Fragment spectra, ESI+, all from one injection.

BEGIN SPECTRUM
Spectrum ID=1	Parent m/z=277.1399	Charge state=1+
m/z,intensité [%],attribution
126.0913,100.0,C7H12NO+
144.1020,37.4,C7H14NO2+
160.0602,7.6,C6H10NO4+
189.0866,18.0,C7H13N2O4+ loss of C4H8O2
259.1289,79.5,C11H19N2O5+ loss of H2O
277.1395,77.3,C11H21N2O6+ precursor
END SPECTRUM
Ion C11H21N2O6+, likely [M+H]+ of C11H20N2O6; structure open. Likely class: Carboxylic acids and derivatives. Confidence 0.99. Observed at 0.9 min.

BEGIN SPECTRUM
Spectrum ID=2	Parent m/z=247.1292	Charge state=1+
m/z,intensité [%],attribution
56.0497,18.1,C3H6N+
58.0653,6.4,C3H8N+
102.0552,8.5,C4H8NO2+
114.0915,80.8,C6H12NO+
132.0655,12.9,C5H10NO3+
143.0816,30.9,C6H11N2O2+
160.0604,24.0,C6H10NO4+ loss of C4H9NO
177.0869,8.9,C6H13N2O4+ loss of C4H6O
189.0868,100.0,C7H13N2O4+ loss of C3H6O
229.1185,4.6,C10H17N2O4+ loss of H2O
247.1289,63.8,C10H19N2O5+ precursor
END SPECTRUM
Ion C10H19N2O5+, likely [M+H]+ of C10H18N2O5; structure open. Likely class: Carboxylic acids and derivatives. Confidence 1.00. Observed at 1.0 min.

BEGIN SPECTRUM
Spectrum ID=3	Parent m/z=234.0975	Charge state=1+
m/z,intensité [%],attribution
83.0492,100.0,C5H7O+
88.0395,21.1,C3H6NO2+
101.0600,46.9,C5H9O2+
134.0447,22.3,C4H8NO4+
173.0807,5.3,C8H13O4+ loss of CH3NO2
188.0914,5.9,C8H14NO4+ loss of CH2O2
216.0868,9.8,C9H14NO5+ loss of H2O
217.1072,14.4,
END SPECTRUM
Ion C9H16NO6+, likely [M+H]+ of C9H15NO6; structure open. Likely class: Carboxylic acids and derivatives. Confidence 0.98. Observed at 1.0 min.

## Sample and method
Species named by the depositors: Cyanobacteria
MS platform: Q Exactive
Study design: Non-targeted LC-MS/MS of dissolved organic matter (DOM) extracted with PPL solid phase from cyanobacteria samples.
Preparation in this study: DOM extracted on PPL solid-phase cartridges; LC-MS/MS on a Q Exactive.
Material: dissolved organic matter PPL extract
Extract: PPL solid phase extraction
Project: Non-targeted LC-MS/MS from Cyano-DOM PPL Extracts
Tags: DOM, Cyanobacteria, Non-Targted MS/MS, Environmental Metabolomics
